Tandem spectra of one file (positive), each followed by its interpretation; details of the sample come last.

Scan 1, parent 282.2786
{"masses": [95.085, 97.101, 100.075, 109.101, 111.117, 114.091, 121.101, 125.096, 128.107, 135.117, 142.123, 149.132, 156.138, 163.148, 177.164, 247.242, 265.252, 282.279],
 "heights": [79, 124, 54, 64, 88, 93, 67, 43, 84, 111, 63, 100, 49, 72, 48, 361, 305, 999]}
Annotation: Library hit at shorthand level: FA 18:1 amide | C18H35NO | [M+H]+. Double-bond position and branching are not determined. tR 13.8 min.
Peak formulas, by exact mass: 95.085 C7H11+; 97.101 C7H13+; 100.075 C5H10NO+; 109.101 C8H13+; 111.117 C8H15+; 114.091 C6H12NO+; 121.101 C9H13+; 125.096 C8H13O+; 128.107 C7H14NO+; 135.117 C10H15+; 142.123 C8H16NO+; 149.132 C11H17+; 156.138 C9H18NO+; 247.242 C18H31+; 265.252 C18H33O+; 282.279 precursor

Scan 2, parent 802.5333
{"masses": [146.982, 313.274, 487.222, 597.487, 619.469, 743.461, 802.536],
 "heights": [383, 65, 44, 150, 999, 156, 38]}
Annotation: Likely formula C44H78NO8P ([M+Na]+, ion C44H78NNaO8P+). Likely class: Glycerophospholipids. tR 17.1 min.
Peak formulas, by exact mass: 146.982 C2H5NaO4P+; 313.274 C19H37O3+; 487.222 C25H37NaO6P+; 597.487 C39H65O4+; 743.461 C41H69NaO8P+; 802.536 precursor

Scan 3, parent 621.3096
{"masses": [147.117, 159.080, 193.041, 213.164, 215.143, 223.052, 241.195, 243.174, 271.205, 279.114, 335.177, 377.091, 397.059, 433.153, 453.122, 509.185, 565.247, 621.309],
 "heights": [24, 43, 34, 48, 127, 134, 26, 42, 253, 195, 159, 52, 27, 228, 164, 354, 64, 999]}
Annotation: Likely formula C33H50O7P2 ([M+H]+, ion C33H51O7P2+). tR 13.1 min.
Ranked candidates for C33H50O7P2 [M+H]+: CC(C)(C)c1ccc(OP2OCC3(CO2)COP(=O)(Oc2ccc(C(C)(C)C)cc2C(C)(C)C)OC3)c(C(C)(C)C)c1, p=30%; CC(C)(C)c1ccc(OP2(=O)OCC3(CO2)COP(=O)(c2ccc(C(C)(C)C)cc2C(C)(C)C)OC3)c(C(C)(C)C)c1 (in silico), p=4%; other, p=66%
Peak formulas, by exact mass: 147.117 C11H15+; 159.080 C11H11O+; 213.164 C16H21+; 215.143 C15H19O+; 223.052 C11H12O3P+; 241.195 C18H25+; 243.174 C17H23O+; 271.205 C19H27O+; 279.114 C15H20O3P+; 335.177 C19H28O3P+; 377.091 C15H23O7P2+; 397.059 C17H19O7P2+; 433.153 C19H31O7P2+; 453.122 C21H27O7P2+; 509.185 C25H35O7P2+; 565.247 C29H43O7P2+; 621.309 precursor

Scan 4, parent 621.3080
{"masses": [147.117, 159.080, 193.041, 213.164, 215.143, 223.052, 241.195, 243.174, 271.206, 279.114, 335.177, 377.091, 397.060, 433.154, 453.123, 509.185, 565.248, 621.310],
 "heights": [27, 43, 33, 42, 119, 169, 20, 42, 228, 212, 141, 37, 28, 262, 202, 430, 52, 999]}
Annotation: Likely formula C33H50O7P2 ([M+H]+, ion C33H51O7P2+). tR 12.1 min.
Ranked candidates for C33H50O7P2 [M+H]+: CC(C)(C)c1ccc(OP2OCC3(CO2)COP(=O)(Oc2ccc(C(C)(C)C)cc2C(C)(C)C)OC3)c(C(C)(C)C)c1, p=30%; CC(C)(C)c1ccc(OP2(=O)OCC3(CO2)COP(=O)(c2ccc(C(C)(C)C)cc2C(C)(C)C)OC3)c(C(C)(C)C)c1 (in silico), p=4%; other, p=66%
Peak formulas, by exact mass: 147.117 C11H15+; 159.080 C11H11O+; 213.164 C16H21+; 215.143 C15H19O+; 223.052 C11H12O3P+; 241.195 C18H25+; 243.174 C17H23O+; 271.206 C19H27O+; 279.114 C15H20O3P+; 335.177 C19H28O3P+; 377.091 C15H23O7P2+; 397.060 C17H19O7P2+; 433.154 C19H31O7P2+; 453.123 C21H27O7P2+; 509.185 C25H35O7P2+; 565.248 C29H43O7P2+; 621.310 precursor

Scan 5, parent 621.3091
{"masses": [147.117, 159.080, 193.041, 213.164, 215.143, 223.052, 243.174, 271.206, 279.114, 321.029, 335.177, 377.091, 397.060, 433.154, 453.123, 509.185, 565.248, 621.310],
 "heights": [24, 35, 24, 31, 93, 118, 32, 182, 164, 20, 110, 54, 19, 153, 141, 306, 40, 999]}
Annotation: Likely formula C33H50O7P2 ([M+H]+, ion C33H51O7P2+). tR 12.5 min.
Ranked candidates for C33H50O7P2 [M+H]+: CC(C)(C)c1ccc(OP2OCC3(CO2)COP(=O)(Oc2ccc(C(C)(C)C)cc2C(C)(C)C)OC3)c(C(C)(C)C)c1, p=30%; CC(C)(C)c1ccc(OP2(=O)OCC3(CO2)COP(=O)(c2ccc(C(C)(C)C)cc2C(C)(C)C)OC3)c(C(C)(C)C)c1 (in silico), p=4%; other, p=66%
Peak formulas, by exact mass: 147.117 C11H15+; 159.080 C11H11O+; 213.164 C16H21+; 215.143 C15H19O+; 223.052 C11H12O3P+; 243.174 C17H23O+; 271.206 C19H27O+; 279.114 C15H20O3P+; 321.029 C11H15O7P2+; 335.177 C19H28O3P+; 377.091 C15H23O7P2+; 397.060 C17H19O7P2+; 433.154 C19H31O7P2+; 453.123 C21H27O7P2+; 509.185 C25H35O7P2+; 565.248 C29H43O7P2+; 621.310 precursor

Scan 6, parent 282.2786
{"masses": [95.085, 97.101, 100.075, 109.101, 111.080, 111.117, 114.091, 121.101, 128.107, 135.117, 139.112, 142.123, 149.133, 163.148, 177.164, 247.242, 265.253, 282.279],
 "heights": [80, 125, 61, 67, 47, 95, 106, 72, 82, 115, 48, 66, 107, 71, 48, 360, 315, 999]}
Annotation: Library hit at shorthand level: FA 18:1 amide | C18H35NO | [M+H]+. tR 10.3 min.
Peak formulas, by exact mass: 95.085 C7H11+; 97.101 C7H13+; 100.075 C5H10NO+; 109.101 C8H13+; 111.080 C7H11O+; 111.117 C8H15+; 114.091 C6H12NO+; 121.101 C9H13+; 128.107 C7H14NO+; 135.117 C10H15+; 139.112 C9H15O+; 142.123 C8H16NO+; 149.133 C11H17+; 247.242 C18H31+; 265.253 C18H33O+; 282.279 precursor

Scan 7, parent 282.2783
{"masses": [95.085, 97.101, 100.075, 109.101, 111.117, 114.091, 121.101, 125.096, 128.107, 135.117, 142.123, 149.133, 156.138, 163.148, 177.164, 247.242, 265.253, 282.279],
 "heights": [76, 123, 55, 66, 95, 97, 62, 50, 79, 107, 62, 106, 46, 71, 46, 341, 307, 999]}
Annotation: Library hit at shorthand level: FA 18:1 amide | C18H35NO | [M+H]+. tR 9.9 min.
Peak formulas, by exact mass: 95.085 C7H11+; 97.101 C7H13+; 100.075 C5H10NO+; 109.101 C8H13+; 111.117 C8H15+; 114.091 C6H12NO+; 121.101 C9H13+; 125.096 C8H13O+; 128.107 C7H14NO+; 135.117 C10H15+; 142.123 C8H16NO+; 149.133 C11H17+; 156.138 C9H18NO+; 247.242 C18H31+; 265.253 C18H33O+; 282.279 precursor

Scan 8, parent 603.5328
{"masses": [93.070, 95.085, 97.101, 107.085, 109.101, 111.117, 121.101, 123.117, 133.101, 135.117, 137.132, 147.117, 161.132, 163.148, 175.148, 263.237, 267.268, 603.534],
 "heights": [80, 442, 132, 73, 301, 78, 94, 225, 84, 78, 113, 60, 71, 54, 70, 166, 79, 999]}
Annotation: Likely formula C39H72O5 ([M+H-H2O]+, ion C39H71O4+). tR 17.0 min.
Peak formulas, by exact mass: 93.070 C7H9+; 95.085 C7H11+; 97.101 C7H13+; 107.085 C8H11+; 109.101 C8H13+; 111.117 C8H15+; 121.101 C9H13+; 123.117 C9H15+; 133.101 C10H13+; 135.117 C10H15+; 137.132 C10H17+; 147.117 C11H15+; 161.132 C12H17+; 163.148 C12H19+; 175.148 C13H19+; 263.237 C18H31O+; 267.268 C18H35O+; 603.534 precursor

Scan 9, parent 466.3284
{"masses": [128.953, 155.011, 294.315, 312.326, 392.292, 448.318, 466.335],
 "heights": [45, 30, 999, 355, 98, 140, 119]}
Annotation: Likely formula C23H48NO6P ([M+H]+, ion C23H49NO6P+). Likely class: Glycerophospholipids. tR 10.2 min.
Peak formulas, by exact mass: 294.315 C20H40N+; 312.326 C20H42NO+; 392.292 C20H43NO4P+; 448.318 C23H47NO5P+

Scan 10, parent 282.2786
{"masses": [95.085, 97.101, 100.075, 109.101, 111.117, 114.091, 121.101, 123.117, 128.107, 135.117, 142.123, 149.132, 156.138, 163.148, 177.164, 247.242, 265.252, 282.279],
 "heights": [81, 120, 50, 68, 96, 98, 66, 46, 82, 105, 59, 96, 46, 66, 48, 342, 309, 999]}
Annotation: C18H35NO, seen as [M+H]+: FA 18:1 amide. Double-bond position and branching are not determined. tR 13.1 min.
Peak formulas, by exact mass: 95.085 C7H11+; 97.101 C7H13+; 100.075 C5H10NO+; 109.101 C8H13+; 111.117 C8H15+; 114.091 C6H12NO+; 121.101 C9H13+; 123.117 C9H15+; 128.107 C7H14NO+; 135.117 C10H15+; 142.123 C8H16NO+; 149.132 C11H17+; 156.138 C9H18NO+; 247.242 C18H31+; 265.252 C18H33O+; 282.279 precursor

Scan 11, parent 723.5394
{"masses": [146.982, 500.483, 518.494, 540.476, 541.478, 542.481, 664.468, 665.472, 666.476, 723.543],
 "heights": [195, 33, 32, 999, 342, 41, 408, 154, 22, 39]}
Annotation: Likely formula C39H77N2O6P ([M+Na]+, ion C39H77N2NaO6P+). tR 16.1 min.
Peak formulas, by exact mass: 146.982 C2H5NaO4P+; 664.468 C36H68NNaO6P+; 723.543 precursor

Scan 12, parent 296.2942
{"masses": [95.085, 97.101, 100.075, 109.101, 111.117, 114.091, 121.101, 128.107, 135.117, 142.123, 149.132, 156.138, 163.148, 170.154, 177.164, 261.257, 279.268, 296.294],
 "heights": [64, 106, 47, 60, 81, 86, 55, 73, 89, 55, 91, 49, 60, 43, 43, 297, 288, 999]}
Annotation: Ion formula C19H38NO+; adduct and structure open. tR 10.3 min.
Peak formulas, by exact mass: 95.085 C7H11+; 97.101 C7H13+; 100.075 C5H10NO+; 109.101 C8H13+; 111.117 C8H15+; 114.091 C6H12NO+; 121.101 C9H13+; 128.107 C7H14NO+; 135.117 C10H15+; 142.123 C8H16NO+; 149.132 C11H17+; 156.138 C9H18NO+; 170.154 C10H20NO+; 261.257 C19H33+; 279.268 C19H35O+; 296.294 precursor

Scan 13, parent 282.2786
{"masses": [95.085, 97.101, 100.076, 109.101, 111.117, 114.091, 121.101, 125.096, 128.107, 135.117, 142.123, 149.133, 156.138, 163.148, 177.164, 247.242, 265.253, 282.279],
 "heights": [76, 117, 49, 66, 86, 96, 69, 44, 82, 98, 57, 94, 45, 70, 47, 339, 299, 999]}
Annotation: [M+H]+ of FA 18:1 amide, C18H35NO; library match, given at the level the spectrum supports. Double-bond position and branching are not determined. tR 12.7 min.
Peak formulas, by exact mass: 95.085 C7H11+; 97.101 C7H13+; 100.076 C5H10NO+; 109.101 C8H13+; 111.117 C8H15+; 114.091 C6H12NO+; 121.101 C9H13+; 125.096 C8H13O+; 128.107 C7H14NO+; 135.117 C10H15+; 142.123 C8H16NO+; 149.133 C11H17+; 156.138 C9H18NO+; 247.242 C18H31+; 265.253 C18H33O+; 282.279 precursor

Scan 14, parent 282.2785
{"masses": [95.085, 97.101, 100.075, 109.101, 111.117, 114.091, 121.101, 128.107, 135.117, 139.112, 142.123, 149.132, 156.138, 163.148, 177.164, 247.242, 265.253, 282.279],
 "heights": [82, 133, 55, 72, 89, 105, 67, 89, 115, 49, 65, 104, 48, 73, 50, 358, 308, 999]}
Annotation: Lipid FA 18:1 amide (C18H35NO, [M+H]+), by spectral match. Double-bond position and branching are not determined. tR 10.6 min.
Peak formulas, by exact mass: 95.085 C7H11+; 97.101 C7H13+; 100.075 C5H10NO+; 109.101 C8H13+; 111.117 C8H15+; 114.091 C6H12NO+; 121.101 C9H13+; 128.107 C7H14NO+; 135.117 C10H15+; 139.112 C9H15O+; 142.123 C8H16NO+; 149.132 C11H17+; 156.138 C9H18NO+; 247.242 C18H31+; 265.253 C18H33O+; 282.279 precursor

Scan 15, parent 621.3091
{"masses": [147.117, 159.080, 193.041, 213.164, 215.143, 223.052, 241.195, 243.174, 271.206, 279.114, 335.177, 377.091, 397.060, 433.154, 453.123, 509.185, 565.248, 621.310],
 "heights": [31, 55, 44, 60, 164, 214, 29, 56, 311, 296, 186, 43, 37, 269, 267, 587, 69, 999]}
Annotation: Likely formula C33H50O7P2 ([M+H]+, ion C33H51O7P2+). tR 12.3 min.
Ranked candidates for C33H50O7P2 [M+H]+: CC(C)(C)c1ccc(OP2OCC3(CO2)COP(=O)(Oc2ccc(C(C)(C)C)cc2C(C)(C)C)OC3)c(C(C)(C)C)c1, p=30%; CC(C)(C)c1ccc(OP2(=O)OCC3(CO2)COP(=O)(c2ccc(C(C)(C)C)cc2C(C)(C)C)OC3)c(C(C)(C)C)c1 (in silico), p=4%; other, p=66%
Peak formulas, by exact mass: 147.117 C11H15+; 159.080 C11H11O+; 213.164 C16H21+; 215.143 C15H19O+; 223.052 C11H12O3P+; 241.195 C18H25+; 243.174 C17H23O+; 271.206 C19H27O+; 279.114 C15H20O3P+; 335.177 C19H28O3P+; 377.091 C15H23O7P2+; 397.060 C17H19O7P2+; 433.154 C19H31O7P2+; 453.123 C21H27O7P2+; 509.185 C25H35O7P2+; 565.248 C29H43O7P2+; 621.310 precursor

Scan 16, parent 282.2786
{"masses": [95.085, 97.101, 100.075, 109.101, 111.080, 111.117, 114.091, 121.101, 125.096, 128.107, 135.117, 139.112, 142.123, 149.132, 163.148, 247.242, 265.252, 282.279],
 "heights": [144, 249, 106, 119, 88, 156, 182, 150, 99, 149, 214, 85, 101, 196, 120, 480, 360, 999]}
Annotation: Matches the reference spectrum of FA 18:1 amide: C18H35NO, ion [M+H]+. The chain is known only by its carbons and double bonds. tR 14.7 min.
Peak formulas, by exact mass: 95.085 C7H11+; 97.101 C7H13+; 100.075 C5H10NO+; 109.101 C8H13+; 111.080 C7H11O+; 111.117 C8H15+; 114.091 C6H12NO+; 121.101 C9H13+; 125.096 C8H13O+; 128.107 C7H14NO+; 135.117 C10H15+; 139.112 C9H15O+; 142.123 C8H16NO+; 149.132 C11H17+; 247.242 C18H31+; 265.252 C18H33O+; 282.279 precursor

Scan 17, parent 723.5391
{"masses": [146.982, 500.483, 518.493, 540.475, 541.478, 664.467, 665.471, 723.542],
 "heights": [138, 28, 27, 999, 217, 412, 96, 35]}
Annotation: Lipid SM 34:2;O2 (C39H77N2O6P, [M+Na]+); chains and positions are not fixed. tR 16.5 min.
Peak formulas, by exact mass: 146.982 C2H5NaO4P+; 540.475 C34H63NNaO2+; 664.467 C36H68NNaO6P+; 723.542 precursor

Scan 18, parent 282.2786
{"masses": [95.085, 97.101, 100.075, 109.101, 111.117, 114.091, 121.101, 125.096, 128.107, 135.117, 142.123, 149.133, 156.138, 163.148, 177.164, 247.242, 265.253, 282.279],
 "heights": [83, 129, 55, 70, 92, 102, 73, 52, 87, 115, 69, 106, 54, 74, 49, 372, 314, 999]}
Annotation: [M+H]+ of FA 18:1 amide, C18H35NO; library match, given at the level the spectrum supports. The chain is known only by its carbons and double bonds. tR 10.4 min.
Peak formulas, by exact mass: 95.085 C7H11+; 97.101 C7H13+; 100.075 C5H10NO+; 109.101 C8H13+; 111.117 C8H15+; 114.091 C6H12NO+; 121.101 C9H13+; 125.096 C8H13O+; 128.107 C7H14NO+; 135.117 C10H15+; 142.123 C8H16NO+; 149.133 C11H17+; 156.138 C9H18NO+; 247.242 C18H31+; 265.253 C18H33O+; 282.279 precursor

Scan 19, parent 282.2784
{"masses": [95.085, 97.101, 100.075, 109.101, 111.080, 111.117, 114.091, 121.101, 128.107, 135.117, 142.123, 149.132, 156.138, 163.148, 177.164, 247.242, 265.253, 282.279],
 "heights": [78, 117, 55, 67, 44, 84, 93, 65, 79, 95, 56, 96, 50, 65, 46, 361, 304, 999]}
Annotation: Lipid FA 18:1 amide (C18H35NO, [M+H]+), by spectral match. The chain is known only by its carbons and double bonds. tR 15.5 min.
Peak formulas, by exact mass: 95.085 C7H11+; 97.101 C7H13+; 100.075 C5H10NO+; 109.101 C8H13+; 111.080 C7H11O+; 111.117 C8H15+; 114.091 C6H12NO+; 121.101 C9H13+; 128.107 C7H14NO+; 135.117 C10H15+; 142.123 C8H16NO+; 149.132 C11H17+; 156.138 C9H18NO+; 247.242 C18H31+; 265.253 C18H33O+; 282.279 precursor

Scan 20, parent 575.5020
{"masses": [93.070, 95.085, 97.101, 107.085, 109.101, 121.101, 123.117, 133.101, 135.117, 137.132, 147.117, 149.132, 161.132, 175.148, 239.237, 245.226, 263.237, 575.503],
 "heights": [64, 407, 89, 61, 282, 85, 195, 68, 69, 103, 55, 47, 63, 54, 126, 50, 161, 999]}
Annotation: Ion formula C37H67O4+; adduct and structure open. tR 15.0 min.
Peak formulas, by exact mass: 93.070 C7H9+; 95.085 C7H11+; 97.101 C7H13+; 107.085 C8H11+; 109.101 C8H13+; 121.101 C9H13+; 123.117 C9H15+; 133.101 C10H13+; 135.117 C10H15+; 137.132 C10H17+; 147.117 C11H15+; 149.132 C11H17+; 161.132 C12H17+; 175.148 C13H19+; 239.237 C16H31O+; 245.226 C18H29+; 263.237 C18H31O+; 575.503 precursor

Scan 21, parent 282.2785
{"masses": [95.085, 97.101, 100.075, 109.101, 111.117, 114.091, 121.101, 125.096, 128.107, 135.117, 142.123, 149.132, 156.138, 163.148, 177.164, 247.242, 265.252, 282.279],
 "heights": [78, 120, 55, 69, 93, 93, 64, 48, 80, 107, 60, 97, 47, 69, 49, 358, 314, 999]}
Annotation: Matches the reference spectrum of FA 18:1 amide: C18H35NO, ion [M+H]+. tR 12.3 min.
Peak formulas, by exact mass: 95.085 C7H11+; 97.101 C7H13+; 100.075 C5H10NO+; 109.101 C8H13+; 111.117 C8H15+; 114.091 C6H12NO+; 121.101 C9H13+; 125.096 C8H13O+; 128.107 C7H14NO+; 135.117 C10H15+; 142.123 C8H16NO+; 149.132 C11H17+; 156.138 C9H18NO+; 247.242 C18H31+; 265.252 C18H33O+; 282.279 precursor

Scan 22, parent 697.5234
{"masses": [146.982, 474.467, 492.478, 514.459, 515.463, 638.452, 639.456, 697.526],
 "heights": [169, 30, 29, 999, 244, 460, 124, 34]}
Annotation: Lipid SM 32:1;O2 (C37H75N2O6P, [M+Na]+); chains and positions are not fixed. tR 15.7 min.
Peak formulas, by exact mass: 146.982 C2H5NaO4P+; 514.459 C32H61NNaO2+; 638.452 C34H66NNaO6P+; 697.526 precursor

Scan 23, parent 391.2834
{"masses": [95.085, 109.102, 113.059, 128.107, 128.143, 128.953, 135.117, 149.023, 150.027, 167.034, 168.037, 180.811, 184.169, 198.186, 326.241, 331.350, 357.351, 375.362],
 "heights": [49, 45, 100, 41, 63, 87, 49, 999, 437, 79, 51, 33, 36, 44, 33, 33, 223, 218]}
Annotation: Likely formula C24H38O4 ([M+H]+, ion C24H39O4+). tR 15.4 min.
Peak formulas, by exact mass: 95.085 C7H11+; 109.102 C8H13+; 113.059 C6H9O2+; 135.117 C10H15+; 149.023 C8H5O3+; 167.034 C8H7O4+

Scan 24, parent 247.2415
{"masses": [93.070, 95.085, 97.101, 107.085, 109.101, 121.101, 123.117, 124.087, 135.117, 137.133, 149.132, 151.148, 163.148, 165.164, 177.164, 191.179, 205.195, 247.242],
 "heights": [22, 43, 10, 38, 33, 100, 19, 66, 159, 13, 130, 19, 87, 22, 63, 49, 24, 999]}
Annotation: Ion formula C18H31+; adduct and structure open. tR 10.0 min.
Peak formulas, by exact mass: 93.070 C7H9+; 95.085 C7H11+; 97.101 C7H13+; 107.085 C8H11+; 109.101 C8H13+; 121.101 C9H13+; 123.117 C9H15+; 135.117 C10H15+; 137.133 C10H17+; 149.132 C11H17+; 151.148 C11H19+; 163.148 C12H19+; 165.164 C12H21+; 177.164 C13H21+; 191.179 C14H23+; 205.195 C15H25+; 247.242 precursor

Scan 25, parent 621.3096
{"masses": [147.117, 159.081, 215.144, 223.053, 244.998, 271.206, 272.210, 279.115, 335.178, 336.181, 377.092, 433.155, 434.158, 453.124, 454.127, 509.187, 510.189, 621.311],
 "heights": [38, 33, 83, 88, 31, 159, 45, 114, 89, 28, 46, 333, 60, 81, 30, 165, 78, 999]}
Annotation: Likely formula C33H50O7P2 ([M+H]+, ion C33H51O7P2+). Likely class: Benzene and substituted derivatives. tR 11.9 min.
Ranked candidates for C33H50O7P2 [M+H]+: CC(C)(C)c1ccc(OP2OCC3(CO2)COP(=O)(Oc2ccc(C(C)(C)C)cc2C(C)(C)C)OC3)c(C(C)(C)C)c1, p=30%; CC(C)(C)c1ccc(OP2(=O)OCC3(CO2)COP(=O)(c2ccc(C(C)(C)C)cc2C(C)(C)C)OC3)c(C(C)(C)C)c1 (in silico), p=4%; other, p=66%
Peak formulas, by exact mass: 147.117 C11H15+; 159.081 C11H11O+; 215.144 C15H19O+; 223.053 C11H12O3P+; 244.998 C5H11O7P2+; 271.206 C19H27O+; 279.115 C15H20O3P+; 377.092 C15H23O7P2+; 433.155 C19H31O7P2+; 453.124 C21H27O7P2+; 509.187 C25H35O7P2+; 621.311 precursor

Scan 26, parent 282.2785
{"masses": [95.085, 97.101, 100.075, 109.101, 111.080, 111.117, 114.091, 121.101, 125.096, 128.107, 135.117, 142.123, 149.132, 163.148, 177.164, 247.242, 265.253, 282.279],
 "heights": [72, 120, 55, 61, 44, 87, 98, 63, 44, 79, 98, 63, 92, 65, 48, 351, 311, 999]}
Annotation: C18H35NO, seen as [M+H]+: FA 18:1 amide. The chain is known only by its carbons and double bonds. tR 15.2 min.
Peak formulas, by exact mass: 95.085 C7H11+; 97.101 C7H13+; 100.075 C5H10NO+; 109.101 C8H13+; 111.080 C7H11O+; 111.117 C8H15+; 114.091 C6H12NO+; 121.101 C9H13+; 125.096 C8H13O+; 128.107 C7H14NO+; 135.117 C10H15+; 142.123 C8H16NO+; 149.132 C11H17+; 247.242 C18H31+; 265.253 C18H33O+; 282.279 precursor

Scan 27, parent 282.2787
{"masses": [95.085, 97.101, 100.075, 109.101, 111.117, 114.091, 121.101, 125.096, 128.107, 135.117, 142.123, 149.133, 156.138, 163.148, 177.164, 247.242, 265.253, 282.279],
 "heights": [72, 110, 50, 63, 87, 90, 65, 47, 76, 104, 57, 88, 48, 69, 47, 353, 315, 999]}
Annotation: C18H35NO, seen as [M+H]+: FA 18:1 amide. tR 12.6 min.
Peak formulas, by exact mass: 95.085 C7H11+; 97.101 C7H13+; 100.075 C5H10NO+; 109.101 C8H13+; 111.117 C8H15+; 114.091 C6H12NO+; 121.101 C9H13+; 125.096 C8H13O+; 128.107 C7H14NO+; 135.117 C10H15+; 142.123 C8H16NO+; 149.133 C11H17+; 156.138 C9H18NO+; 247.242 C18H31+; 265.253 C18H33O+; 282.279 precursor

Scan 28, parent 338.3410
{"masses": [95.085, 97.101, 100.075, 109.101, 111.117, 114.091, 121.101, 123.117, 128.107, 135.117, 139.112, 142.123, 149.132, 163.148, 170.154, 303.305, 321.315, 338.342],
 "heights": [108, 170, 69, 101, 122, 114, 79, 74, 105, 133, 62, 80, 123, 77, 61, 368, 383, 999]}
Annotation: C22H43NO, seen as [M+H]+: FA 22:1 amide. Double-bond position and branching are not determined. tR 13.8 min.
Peak formulas, by exact mass: 97.101 C7H13+; 109.101 C8H13+; 111.117 C8H15+; 114.091 C6H12NO+; 121.101 C9H13+; 123.117 C9H15+; 128.107 C7H14NO+; 135.117 C10H15+; 139.112 C9H15O+; 142.123 C8H16NO+; 149.132 C11H17+; 163.148 C12H19+; 170.154 C10H20NO+; 303.305 C22H39+; 321.315 C22H41O+; 338.342 precursor

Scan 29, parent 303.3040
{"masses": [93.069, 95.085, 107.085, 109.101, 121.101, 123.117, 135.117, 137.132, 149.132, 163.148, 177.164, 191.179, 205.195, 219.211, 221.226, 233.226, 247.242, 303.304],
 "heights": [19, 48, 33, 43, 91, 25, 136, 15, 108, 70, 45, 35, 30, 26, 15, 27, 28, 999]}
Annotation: Ion formula C22H39+; adduct and structure open. May be an in-source fragment. tR 13.8 min.
Peak formulas, by exact mass: 93.069 C7H9+; 95.085 C7H11+; 107.085 C8H11+; 109.101 C8H13+; 121.101 C9H13+; 123.117 C9H15+; 135.117 C10H15+; 137.132 C10H17+; 149.132 C11H17+; 163.148 C12H19+; 177.164 C13H21+; 191.179 C14H23+; 205.195 C15H25+; 219.211 C16H27+; 221.226 C16H29+; 233.226 C17H29+; 247.242 C18H31+; 303.304 precursor

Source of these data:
Sample origin: Homo sapiens
Sample metadata: extract: modified Folch chloroform/methanol; material: plasma; method: LC-MS positive mode, Orbitrap Velos, CSH column
Dataset: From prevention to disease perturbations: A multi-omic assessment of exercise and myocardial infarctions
